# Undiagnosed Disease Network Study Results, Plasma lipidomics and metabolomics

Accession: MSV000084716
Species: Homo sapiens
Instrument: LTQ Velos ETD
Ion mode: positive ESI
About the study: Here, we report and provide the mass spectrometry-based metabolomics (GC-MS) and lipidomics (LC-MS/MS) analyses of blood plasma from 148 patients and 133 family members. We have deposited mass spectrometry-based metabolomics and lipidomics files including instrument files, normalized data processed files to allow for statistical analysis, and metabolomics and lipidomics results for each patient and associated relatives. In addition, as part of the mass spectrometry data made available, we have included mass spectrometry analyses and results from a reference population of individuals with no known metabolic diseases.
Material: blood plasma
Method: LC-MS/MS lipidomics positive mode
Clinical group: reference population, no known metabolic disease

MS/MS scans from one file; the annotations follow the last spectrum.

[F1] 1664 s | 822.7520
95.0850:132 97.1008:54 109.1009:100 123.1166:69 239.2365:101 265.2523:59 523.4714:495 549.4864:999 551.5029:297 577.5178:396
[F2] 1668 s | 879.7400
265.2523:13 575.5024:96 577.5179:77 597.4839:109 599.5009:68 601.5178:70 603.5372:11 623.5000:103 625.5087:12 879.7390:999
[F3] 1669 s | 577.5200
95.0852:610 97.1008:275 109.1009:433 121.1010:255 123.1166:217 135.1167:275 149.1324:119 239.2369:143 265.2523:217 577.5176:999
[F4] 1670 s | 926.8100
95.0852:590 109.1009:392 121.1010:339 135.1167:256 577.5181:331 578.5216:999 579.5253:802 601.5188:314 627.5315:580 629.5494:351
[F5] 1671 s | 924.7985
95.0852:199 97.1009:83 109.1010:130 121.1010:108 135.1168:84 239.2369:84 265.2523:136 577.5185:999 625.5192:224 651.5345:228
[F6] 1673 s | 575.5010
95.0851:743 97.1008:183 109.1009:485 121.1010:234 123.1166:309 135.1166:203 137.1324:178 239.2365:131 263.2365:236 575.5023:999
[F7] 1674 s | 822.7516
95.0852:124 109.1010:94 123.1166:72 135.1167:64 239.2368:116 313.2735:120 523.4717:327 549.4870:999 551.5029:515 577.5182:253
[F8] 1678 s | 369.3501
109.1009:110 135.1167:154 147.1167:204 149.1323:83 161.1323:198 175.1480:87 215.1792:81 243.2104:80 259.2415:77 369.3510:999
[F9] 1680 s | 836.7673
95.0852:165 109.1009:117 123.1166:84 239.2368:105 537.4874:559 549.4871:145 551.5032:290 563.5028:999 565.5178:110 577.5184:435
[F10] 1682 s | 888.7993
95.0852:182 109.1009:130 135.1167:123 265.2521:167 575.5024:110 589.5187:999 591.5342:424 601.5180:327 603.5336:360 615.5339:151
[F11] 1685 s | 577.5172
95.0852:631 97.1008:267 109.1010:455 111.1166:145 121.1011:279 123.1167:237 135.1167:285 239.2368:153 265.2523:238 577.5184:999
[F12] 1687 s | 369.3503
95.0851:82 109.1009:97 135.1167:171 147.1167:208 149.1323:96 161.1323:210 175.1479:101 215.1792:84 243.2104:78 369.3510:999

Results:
F1 (822.7520): triacylglycerol; TG 48:1; C51H96O6; [M+NH4]+.
Peak formulas, by exact mass: 95.0850 C7H11+; 97.1008 C7H13+; 109.1009 C8H13+; 123.1166 C9H15+; 239.2365 C16H31O+; 265.2523 C18H33O+; 523.4714 C33H63O4+; 549.4864 C35H65O4+; 551.5029 C35H67O4+; 577.5178 C37H69O4+
F2 (879.7400): C55H100NaO6+; most likely C55H100O6 as [M+Na]+. No structure assigned.
Peak formulas, by exact mass: 265.2523 C18H33O+; 597.4839 C37H66NaO4+; 623.5000 C39H68NaO4+; 879.7390 C55H100NaO6+ (precursor)
F3 (577.5200): Composition C37H69O4+; not identified further. Confidence 1.00.
Peak formulas, by exact mass: 95.0852 C7H11+; 97.1008 C7H13+; 109.1009 C8H13+; 121.1010 C9H13+; 123.1166 C9H15+; 135.1167 C10H15+; 149.1324 C11H17+; 239.2369 C16H31O+; 265.2523 C18H33O+; 577.5176 C37H69O4+ (precursor)
F4 (926.8100): [M+NH4]+ of TG 56:5, C59H104O6 (rule-based lipid annotation).
Peak formulas, by exact mass: 95.0852 C7H11+; 109.1009 C8H13+; 121.1010 C9H13+; 135.1167 C10H15+; 577.5181 C37H69O4+; 601.5188 C39H69O4+; 627.5315 C41H71O4+; 629.5494 C41H73O4+
F5 (924.7985): triacylglycerol; TG 56:6; C59H102O6; [M+NH4]+.
Peak formulas, by exact mass: 95.0852 C7H11+; 97.1009 C7H13+; 109.1010 C8H13+; 121.1010 C9H13+; 135.1168 C10H15+; 239.2369 C16H31O+; 265.2523 C18H33O+; 577.5185 C37H69O4+; 625.5192 C41H69O4+; 651.5345 C43H71O4+
F6 (575.5010): C37H67O4+; most likely C37H68O5 as [M+H-H2O]+. No structure assigned. Confidence 0.95.
Peak formulas, by exact mass: 95.0851 C7H11+; 97.1008 C7H13+; 109.1009 C8H13+; 121.1010 C9H13+; 123.1166 C9H15+; 135.1166 C10H15+; 137.1324 C10H17+; 239.2365 C16H31O+; 263.2365 C18H31O+; 575.5023 C37H67O4+ (precursor)
F7 (822.7516): Level 3: TG 48:1 | C51H96O6 | [M+NH4]+.
Peak formulas, by exact mass: 95.0852 C7H11+; 109.1010 C8H13+; 123.1166 C9H15+; 135.1167 C10H15+; 239.2368 C16H31O+; 313.2735 C19H37O3+; 523.4717 C33H63O4+; 549.4870 C35H65O4+; 551.5029 C35H67O4+; 577.5182 C37H69O4+
F8 (369.3501): Composition C27H45+; not identified further.
Peak formulas, by exact mass: 109.1009 C8H13+; 135.1167 C10H15+; 147.1167 C11H15+; 149.1323 C11H17+; 161.1323 C12H17+; 175.1480 C13H19+; 215.1792 C16H23+; 243.2104 C18H27+; 259.2415 C19H31+; 369.3510 C27H45+ (precursor)
F9 (836.7673): triacylglycerol; TG 49:1; C52H98O6; [M+NH4]+.
Peak formulas, by exact mass: 95.0852 C7H11+; 109.1009 C8H13+; 123.1166 C9H15+; 239.2368 C16H31O+; 537.4874 C34H65O4+; 549.4871 C35H65O4+; 551.5032 C35H67O4+; 563.5028 C36H67O4+; 565.5178 C36H69O4+; 577.5184 C37H69O4+
F10 (888.7993): [M+NH4]+ of TG 53:3, C56H102O6 (rule-based lipid annotation).
Peak formulas, by exact mass: 95.0852 C7H11+; 109.1009 C8H13+; 135.1167 C10H15+; 265.2521 C18H33O+; 575.5024 C37H67O4+; 589.5187 C38H69O4+; 591.5342 C38H71O4+; 601.5180 C39H69O4+; 603.5336 C39H71O4+; 615.5339 C40H71O4+
F11 (577.5172): Composition C37H69O4+; not identified further.
Peak formulas, by exact mass: 95.0852 C7H11+; 97.1008 C7H13+; 109.1010 C8H13+; 111.1166 C8H15+; 121.1011 C9H13+; 123.1167 C9H15+; 135.1167 C10H15+; 239.2368 C16H31O+; 265.2523 C18H33O+; 577.5184 C37H69O4+ (precursor)
F12 (369.3503): Composition C27H45+; not identified further. Confidence 1.00.
Peak formulas, by exact mass: 95.0851 C7H11+; 109.1009 C8H13+; 135.1167 C10H15+; 147.1167 C11H15+; 149.1323 C11H17+; 161.1323 C12H17+; 175.1479 C13H19+; 215.1792 C16H23+; 243.2104 C18H27+; 369.3510 C27H45+ (precursor)
